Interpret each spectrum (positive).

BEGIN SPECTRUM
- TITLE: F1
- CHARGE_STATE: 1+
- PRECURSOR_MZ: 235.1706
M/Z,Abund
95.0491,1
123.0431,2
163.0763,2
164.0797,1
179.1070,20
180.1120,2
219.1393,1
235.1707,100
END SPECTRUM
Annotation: Composition C15H23O2+; not identified further. Possibly formed in the source. Retention time: 7.5 min.
Peaks: m/z 95.0491 C6H7O+ (loss of C9H16O) | m/z 123.0431 C7H7O2+ (loss of C8H16) | m/z 163.0763 C10H11O2+ (loss of C5H12) | m/z 179.1070 C11H15O2+ (loss of C4H8) | m/z 219.1393 C14H19O2+ (loss of CH4) | m/z 235.1707 C15H23O2+ precursor

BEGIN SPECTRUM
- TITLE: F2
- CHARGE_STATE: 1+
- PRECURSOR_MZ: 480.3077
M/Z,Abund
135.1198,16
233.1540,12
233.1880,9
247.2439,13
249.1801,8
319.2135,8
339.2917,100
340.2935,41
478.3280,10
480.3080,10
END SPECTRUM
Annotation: [M+H]+ of LPE 18:1, C23H46NO7P (rule-based lipid annotation). Retention time: 7.5 min.
Peaks: m/z 233.1540 C15H21O2+ | m/z 247.2439 C18H31+ | m/z 339.2917 C21H39O3+ (loss of C2H8NO4P) | m/z 480.3080 C23H47NO7P+ precursor

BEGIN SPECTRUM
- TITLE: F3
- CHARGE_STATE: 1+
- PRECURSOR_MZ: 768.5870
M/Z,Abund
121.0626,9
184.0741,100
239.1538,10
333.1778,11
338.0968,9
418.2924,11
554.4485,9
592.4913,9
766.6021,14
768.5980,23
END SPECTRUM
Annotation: Lipid: PC O-36:4 (C44H82NO7P, [M+H]+). Retention time: 9.4 min.
Peaks: m/z 184.0741 C5H15NO4P+ | m/z 768.5980 C44H83NO7P+ precursor

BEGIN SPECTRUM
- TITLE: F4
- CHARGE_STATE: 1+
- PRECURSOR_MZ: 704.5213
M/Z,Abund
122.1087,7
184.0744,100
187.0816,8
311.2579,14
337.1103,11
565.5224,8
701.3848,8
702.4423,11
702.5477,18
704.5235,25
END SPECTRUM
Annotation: Lipid: PC 30:1 (C38H74NO8P, [M+H]+). Retention time: 10.4 min.
Peaks: m/z 184.0744 C5H15NO4P+ | m/z 311.2579 C19H35O3+ | m/z 565.5224 C36H69O4+ (loss of C2H6NO4P) | m/z 704.5235 C38H75NO8P+ precursor

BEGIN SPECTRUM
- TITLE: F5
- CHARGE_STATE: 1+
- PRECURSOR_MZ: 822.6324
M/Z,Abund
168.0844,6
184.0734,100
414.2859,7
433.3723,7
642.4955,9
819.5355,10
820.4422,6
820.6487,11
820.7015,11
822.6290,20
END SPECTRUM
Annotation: [M+H]+ of PC O-40:5, C48H88NO7P (rule-based lipid annotation). Retention time: 10.4 min.
Peaks: m/z 184.0734 C5H15NO4P+ | m/z 822.6290 C48H89NO7P+ precursor

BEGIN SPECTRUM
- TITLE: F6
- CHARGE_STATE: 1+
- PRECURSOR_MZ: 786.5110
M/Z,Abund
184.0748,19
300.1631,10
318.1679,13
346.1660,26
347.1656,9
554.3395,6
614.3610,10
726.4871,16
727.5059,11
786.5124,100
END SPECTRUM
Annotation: Level 4: C45H73NO8P+. Retention time: 11.0 min.
Peaks: m/z 318.1679 C11H29NO7P+ | m/z 347.1656 C23H23O3+ | m/z 554.3395 C33H49NO4P+ | m/z 614.3610 C35H53NO6P+ (loss of C10H20O2) | m/z 726.4871 C43H69NO6P+ (loss of C2H4O2) | m/z 727.5059 C44H72O6P+ (loss of CHNO2) | m/z 786.5124 C45H73NO8P+ precursor

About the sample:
Species: Tunicata
Instrument: Bruker Maxis qTOF
Preparation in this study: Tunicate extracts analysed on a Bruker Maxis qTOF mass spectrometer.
Method: Bruker Maxis qTOF
Setting: South Africa marine collection
Material: tunicate extract
Project: South African Tunicate Collection
Tags: Tunicates
